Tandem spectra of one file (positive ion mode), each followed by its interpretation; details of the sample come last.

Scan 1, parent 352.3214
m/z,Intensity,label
142.1592,9999,C9H20N+
95.0861,7704,C7H11+
81.0705,7138,C6H9+
210.1850,4692,C13H24NO+ (loss of C9H18O)
109.1016,3986,C8H13+
335.2946,3479,C22H39O2+ (loss of NH3)
121.1015,2925,C9H13+
83.0861,2722,C6H11+
175.1487,2046,C13H19+ (loss of C9H23NO2)
156.1746,2018,C10H22N+ (loss of C12H20O2)
93.0706,1874,C7H9+
135.1168,1736,C10H15+
97.1017,1617,C7H13+
107.0861,1595,C8H11+
119.0860,1476,C9H11+
317.2849,1343,C22H37O+ (loss of H2O + NH3)
133.1015,1182,C10H13+
149.1322,1138,C11H17+
147.1170,1106,C11H15+
173.1325,1029,C13H17+ (loss of C9H25NO2)
79.0549,1013,C6H7+
97.0653,969,C6H9O+
91.0549,962,C7H7+
212.2008,960,C13H26NO+ (loss of C9H16O)
123.1171,879,C9H15+
105.0703,841,C8H9+
177.1640,832,C13H21+ (loss of C9H21NO2)
161.1327,698,C12H17+ (loss of C10H25NO2)
ID: The ion is C22H42NO2+. Observed at 61 s.

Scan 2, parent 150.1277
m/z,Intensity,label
150.1278,9999,C10H16N+ precursor
122.0966,1200,C8H12N+ (loss of C2H4)
109.0765,418,
110.0842,385,
133.0762,301,
107.0733,206,C7H9N+•
110.0604,131,
123.0920,107,
135.1042,83,
82.0658,70,C5H8N+ (loss of C5H8)
107.0613,69,
105.0706,55,C8H9+ (loss of C2H7N)
108.0562,52,
ID: The ion is C10H16N+. Observed at 40 s.

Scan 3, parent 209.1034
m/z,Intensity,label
163.0979,9999,C8H11N4+ (loss of CH2O2)
164.0821,4389,C8H10N3O+ (loss of CH3NO)
122.0715,3415,C6H8N3+ (loss of C3H5NO2)
111.0557,3169,C5H7N2O+ (loss of C4H6N2O)
97.0766,2450,C5H9N2+ (loss of C4H4N2O2)
138.1029,2013,C7H12N3+ (loss of C2HNO2)
181.1086,1841,C8H13N4O+ (loss of CO)
110.0718,1784,C5H8N3+ (loss of C4H5NO2)
209.1039,1747,C9H13N4O2+ precursor
150.1027,1603,C8H12N3+ (loss of CHNO2)
167.0925,1493,C7H11N4O+ (loss of C2H2O)
123.0792,1463,C6H9N3+•
150.0664,1181,C7H8N3O+ (loss of C2H5NO)
139.0869,1103,C7H11N2O+ (loss of C2H2N2O)
98.0605,1064,C5H8NO+ (loss of C4H5N3O)
136.0872,851,C7H10N3+ (loss of C2H3NO2)
153.1138,848,C7H13N4+ (loss of C2O2)
123.0558,771,C6H7N2O+ (loss of C3H6N2O)
95.0609,736,C5H7N2+ (loss of C4H6N2O2)
139.0981,729,C6H11N4+ (loss of C3H2O2)
98.0716,657,C4H8N3+ (loss of C5H5NO2)
111.0920,656,C6H11N2+ (loss of C3H2N2O2)
137.0822,639,C6H9N4+ (loss of C3H4O2)
109.0765,637,C6H9N2+ (loss of C3H4N2O2)
124.0872,630,C6H10N3+ (loss of C3H3NO2)
83.0611,579,C4H7N2+ (loss of C5H6N2O2)
167.1133,544,
128.0819,522,C5H10N3O+ (loss of C4H3NO)
ID: Ion C9H13N4O2+, likely [M+H]+ of C9H12N4O2; structure open. Observed at 659 s.

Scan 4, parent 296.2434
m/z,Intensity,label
251.1854,9999,C12H27O5+ (loss of C2H7N)
117.0913,9872,C6H13O2+ (loss of C8H21NO3)
114.0917,6899,
175.1330,2480,
101.0602,1261,C5H9O2+ (loss of C9H25NO3)
87.0447,1173,C4H7O2+
135.1017,915,C6H15O3+ (loss of C8H19NO2)
183.1491,818,
193.1440,786,C9H21O4+ (loss of C5H13NO)
115.0757,742,C6H11O2+ (loss of C8H23NO3)
99.0812,676,C6H11O+ (loss of C8H23NO4)
233.1747,610,C12H25O4+ (loss of C2H9NO)
156.1387,556,C9H18NO+ (loss of C5H16O4)
251.2108,539,
216.8059,404,
233.1536,325,
97.0655,312,
131.0713,310,
148.9389,305,
97.0289,254,
ID: The ion is C14H34NO5+. Likely class: Organooxygen compounds. Observed at 45 s.

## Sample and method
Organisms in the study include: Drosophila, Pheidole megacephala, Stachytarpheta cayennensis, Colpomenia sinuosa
MS platform: Q Exactive
This injection: extract: methanol-water (7:3); latitude and longitude as deposited: 21.64 N, 158.06 W; method: C18 reverse phase, positive mode, Q Exactive
Data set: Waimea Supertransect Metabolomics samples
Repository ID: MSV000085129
